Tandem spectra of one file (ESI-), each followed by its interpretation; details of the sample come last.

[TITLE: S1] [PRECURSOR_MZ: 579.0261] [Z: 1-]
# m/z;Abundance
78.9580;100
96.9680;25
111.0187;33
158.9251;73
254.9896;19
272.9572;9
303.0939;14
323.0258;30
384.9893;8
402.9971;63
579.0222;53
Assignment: Fragment formulas: 323.0258 C9H12N2O9P-, 111.0187 C4H3N2O2-, 78.9580 O3P-. [M-H]- of Uridine 5'-diphosphoglucuronic acid (C15H22N2O18P2); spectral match. O=C(O)C1OC(OP(=O)(O)OP(=O)(O)OCC2OC(n3ccc(O)nc3=O)C(O)C2O)C(O)C(O)C1O Stereochemistry is not determined. (Pyrimidine nucleotides). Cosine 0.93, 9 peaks. It comes off at 74 s. Energy setting: 40.

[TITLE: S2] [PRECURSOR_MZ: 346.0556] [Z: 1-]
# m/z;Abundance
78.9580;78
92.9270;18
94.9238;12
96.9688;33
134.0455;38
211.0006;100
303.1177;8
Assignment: Composition C10H13N5O7P-; not identified further. Class: Purine nucleotides. (p = 1.00). It comes off at 75 s. Energy setting: 40.

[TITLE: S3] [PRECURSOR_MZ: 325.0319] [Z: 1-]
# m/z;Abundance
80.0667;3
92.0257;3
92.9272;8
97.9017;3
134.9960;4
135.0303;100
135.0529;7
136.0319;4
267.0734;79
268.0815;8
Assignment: Composition C10H11ClN4NaO5-; not identified further. This ion alone may not settle the call. (p = 0.98). It comes off at 78 s. Energy setting: 40.

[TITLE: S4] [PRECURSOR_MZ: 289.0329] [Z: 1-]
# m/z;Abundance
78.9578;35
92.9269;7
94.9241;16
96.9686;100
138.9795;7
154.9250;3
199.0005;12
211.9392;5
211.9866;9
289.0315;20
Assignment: Ion C7H14O10P-, likely [M-H]- of C7H15O10P; structure open. Class: Organooxygen compounds. (p = 0.99). It comes off at 78 s. Energy setting: 40.
Ranked candidates for C7H15O10P [M-H]-: O=CC(O)C(O)C(O)C(O)C(O)COP(=O)(O)O 11%; O=P(O)(O)OCC1OC(O)(CO)C(O)C(O)C1O 6%; none of these 83%

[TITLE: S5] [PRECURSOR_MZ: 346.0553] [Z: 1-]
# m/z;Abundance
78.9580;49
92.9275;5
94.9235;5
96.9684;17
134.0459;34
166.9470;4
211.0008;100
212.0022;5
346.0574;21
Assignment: Assigned ions: 96.9684 H2O4P-, 78.9580 O3P-. Composition C10H13N5O7P-; not identified further. Class: Purine nucleotides. (p = 1.00). It comes off at 79 s. Energy setting: 40.

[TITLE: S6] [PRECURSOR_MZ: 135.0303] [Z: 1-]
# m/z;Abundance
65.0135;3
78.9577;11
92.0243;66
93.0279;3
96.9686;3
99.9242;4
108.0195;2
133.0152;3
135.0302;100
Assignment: Peaks explained: 92.0243 C4H2N3-, 65.0135 C3HN2-. Composition C5H3N4O-; not identified further. (p = 0.92). It comes off at 79 s. Energy setting: 40.

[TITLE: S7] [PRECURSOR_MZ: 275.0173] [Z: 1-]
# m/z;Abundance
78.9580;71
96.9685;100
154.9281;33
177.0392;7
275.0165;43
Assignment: Composition C6H12O10P-; not identified further. Class: Organooxygen compounds. (p = 1.00). It comes off at 79 s. Energy setting: 40.

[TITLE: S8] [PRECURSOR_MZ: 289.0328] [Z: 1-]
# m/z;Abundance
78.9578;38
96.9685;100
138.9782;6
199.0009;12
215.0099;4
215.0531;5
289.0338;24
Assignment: Ion C7H14O10P-, likely [M-H]- of C7H15O10P; structure open. Class: Organooxygen compounds. (p = 0.99). It comes off at 81 s. Energy setting: 40.
Ranked candidates for C7H15O10P [M-H]-: Sedoheptulose 7-phosphate, O=C(CO)C(O)C(O)C(O)C(O)COP(=O)(O)O 30%; O=P(O)(O)OCC1OC(O)(CO)C(O)C(O)C1O 5%; none of these 65%

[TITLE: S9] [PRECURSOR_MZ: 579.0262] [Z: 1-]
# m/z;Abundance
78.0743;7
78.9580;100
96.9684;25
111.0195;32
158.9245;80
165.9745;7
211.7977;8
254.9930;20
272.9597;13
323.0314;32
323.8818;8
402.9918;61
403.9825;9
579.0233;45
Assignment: [M-H]- of Uridine 5'-diphosphoglucuronic acid (C15H22N2O18P2); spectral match. O=C(O)C1OC(OP(=O)(O)OP(=O)(O)OCC2OC(n3ccc(O)nc3=O)C(O)C2O)C(O)C(O)C1O Isomers are not excluded. Compound class: Nucleosides, nucleotides, and analogues > Pyrimidine nucleotides. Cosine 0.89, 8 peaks. It comes off at 81 s. Energy setting: 40.

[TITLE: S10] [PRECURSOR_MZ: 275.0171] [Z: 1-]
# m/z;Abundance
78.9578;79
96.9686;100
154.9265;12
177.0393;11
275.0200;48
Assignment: Main product ions: 177.0393 C6H9O6-, 96.9686 H2O4P-, 78.9578 O3P-. Composition C6H12O10P-; not identified further. Class: Organooxygen compounds. (p = 1.00). It comes off at 82 s. Energy setting: 40.

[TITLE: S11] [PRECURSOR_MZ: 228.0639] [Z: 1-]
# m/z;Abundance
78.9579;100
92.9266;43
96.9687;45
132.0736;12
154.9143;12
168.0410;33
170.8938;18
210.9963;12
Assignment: Composition C6H15NO6P-; not identified further. Class: Organic phosphoric acids and derivatives. (p = 1.00). It comes off at 84 s. Energy setting: 40.

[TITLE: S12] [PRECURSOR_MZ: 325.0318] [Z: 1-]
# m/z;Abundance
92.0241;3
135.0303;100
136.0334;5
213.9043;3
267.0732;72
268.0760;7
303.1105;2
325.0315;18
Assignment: Composition C10H11ClN4NaO5-; not identified further. This ion alone may not settle the call. (p = 0.98). It comes off at 84 s. Energy setting: 40.

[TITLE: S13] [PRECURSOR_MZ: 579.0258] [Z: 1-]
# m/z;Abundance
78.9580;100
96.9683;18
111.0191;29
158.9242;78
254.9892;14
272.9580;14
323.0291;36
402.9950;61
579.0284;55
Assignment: Putatively Uridine 5'-diphosphoglucuronic acid (C15H22N2O18P2, [M-H]-): O=C(O)C1OC(OP(=O)(O)OP(=O)(O)OCC2OC(n3ccc(O)nc3=O)C(O)C2O)C(O)C(O)C1O A positional isomer or stereoisomer could give the same spectrum. Belongs to Nucleosides, nucleotides, and analogues / Pyrimidine nucleotides. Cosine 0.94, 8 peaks. It comes off at 85 s. Energy setting: 40.

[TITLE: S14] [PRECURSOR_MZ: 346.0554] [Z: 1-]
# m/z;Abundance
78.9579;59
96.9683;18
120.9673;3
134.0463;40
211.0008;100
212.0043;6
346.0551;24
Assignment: Neutral formula C10H14N5O7P ([M-H]-); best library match 3'-AMP, SMILES O(C1C(CO)OC(n2cnc3c(N)ncnc32)C1O)P(=O)(O)O. Class: Ribonucleoside 3'-phosphates. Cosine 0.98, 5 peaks. It comes off at 85 s. Energy setting: 40.

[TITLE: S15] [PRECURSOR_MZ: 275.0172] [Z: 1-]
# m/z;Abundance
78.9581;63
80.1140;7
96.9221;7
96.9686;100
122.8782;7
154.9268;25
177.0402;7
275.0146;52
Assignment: Fragment formulas: 96.9686 H2O4P-, 78.9581 O3P-. Composition C6H12O10P-; not identified further. Class: Organooxygen compounds. (p = 1.00). It comes off at 86 s. Energy setting: 40.

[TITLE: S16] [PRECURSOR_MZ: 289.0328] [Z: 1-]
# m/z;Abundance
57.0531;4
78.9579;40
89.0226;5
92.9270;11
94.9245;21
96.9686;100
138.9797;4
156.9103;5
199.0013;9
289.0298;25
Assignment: Ion C7H14O10P-, likely [M-H]- of C7H15O10P; structure open. Class: Organooxygen compounds. (p = 0.99). It comes off at 88 s. Energy setting: 40.
Ranked candidates for C7H15O10P [M-H]-: O=CC(O)C(O)C(O)C(O)C(O)COP(=O)(O)O 11%; O=P(O)(O)OCC1OC(O)(CO)C(O)C(O)C1O 6%; none of these 83%

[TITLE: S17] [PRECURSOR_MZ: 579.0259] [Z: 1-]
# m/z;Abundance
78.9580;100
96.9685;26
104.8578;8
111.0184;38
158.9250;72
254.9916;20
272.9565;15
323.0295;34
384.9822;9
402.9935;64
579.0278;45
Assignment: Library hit: Uridine 5'-diphosphoglucuronic acid; C15H22N2O18P2; [M-H]-; O=C(O)C1OC(OP(=O)(O)OP(=O)(O)OCC2OC(n3ccc(O)nc3=O)C(O)C2O)C(O)C(O)C1O. A positional isomer or stereoisomer could give the same spectrum. Belongs to Nucleosides, nucleotides, and analogues / Pyrimidine nucleotides. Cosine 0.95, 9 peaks. It comes off at 88 s. Energy setting: 40.

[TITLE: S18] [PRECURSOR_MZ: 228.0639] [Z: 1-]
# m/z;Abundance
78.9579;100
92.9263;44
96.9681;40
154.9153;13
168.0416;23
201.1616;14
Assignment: Peaks explained: 168.0416 C4H11NO4P-, 96.9681 H2O4P-, 78.9579 O3P-. Composition C6H15NO6P-; not identified further. Class: Organic phosphoric acids and derivatives. (p = 1.00). It comes off at 90 s. Energy setting: 40.

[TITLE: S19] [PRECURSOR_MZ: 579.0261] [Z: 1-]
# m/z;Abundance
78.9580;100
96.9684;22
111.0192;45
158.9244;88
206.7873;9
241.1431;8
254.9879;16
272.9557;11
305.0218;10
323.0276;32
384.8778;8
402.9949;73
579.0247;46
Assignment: C15H22N2O18P2, seen as [M-H]-. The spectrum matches Uridine 5'-diphosphoglucuronic acid, O=C(O)C1OC(OP(=O)(O)OP(=O)(O)OCC2OC(n3ccc(O)nc3=O)C(O)C2O)C(O)C(O)C1O (MSI level 2). Regioisomers cannot be ruled out by MS2. Compound class: Pyrimidine nucleotides. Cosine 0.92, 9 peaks. It comes off at 95 s. Energy setting: 40.

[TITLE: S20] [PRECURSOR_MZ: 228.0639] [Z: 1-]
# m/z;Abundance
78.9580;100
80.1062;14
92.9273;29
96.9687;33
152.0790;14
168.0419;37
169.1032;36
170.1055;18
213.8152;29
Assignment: Composition C6H15NO6P-; not identified further. Class: Organic phosphoric acids and derivatives. (p = 0.98). It comes off at 97 s. Energy setting: 40.

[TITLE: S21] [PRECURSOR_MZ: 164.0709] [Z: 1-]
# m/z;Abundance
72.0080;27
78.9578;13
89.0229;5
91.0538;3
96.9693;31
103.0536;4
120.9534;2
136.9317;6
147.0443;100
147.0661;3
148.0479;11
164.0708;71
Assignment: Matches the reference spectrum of Phenylalanine. Formula C9H11NO2, ion [M-H]-, structure c1ccccc1CC(N)C(=O)O. Belongs to Organic acids and derivatives / Carboxylic acids and derivatives. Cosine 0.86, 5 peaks. It comes off at 98 s. Energy setting: 40.

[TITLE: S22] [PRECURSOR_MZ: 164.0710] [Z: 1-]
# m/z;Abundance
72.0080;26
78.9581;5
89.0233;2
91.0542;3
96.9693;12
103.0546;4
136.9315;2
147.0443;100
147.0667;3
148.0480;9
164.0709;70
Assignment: Level 2: Phenylalanine | C9H11NO2 | [M-H]- | NC(Cc1ccccc1)C(=O)O. Belongs to Organic acids and derivatives > Carboxylic acids and derivatives. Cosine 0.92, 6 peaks. It comes off at 101 s. Energy setting: 40.

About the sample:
Sample origin: Homo sapiens
MS platform: Thermo Q Exactive HF-X Orbitrap
Run details: material: gastric cancer cells; method: negative ion mode; strain: SNU-668 Erastin-resistant; genotype: ESRP1 knockdown (shRNA); sample source: siESRP1_4; treatment: Knockout
Dataset: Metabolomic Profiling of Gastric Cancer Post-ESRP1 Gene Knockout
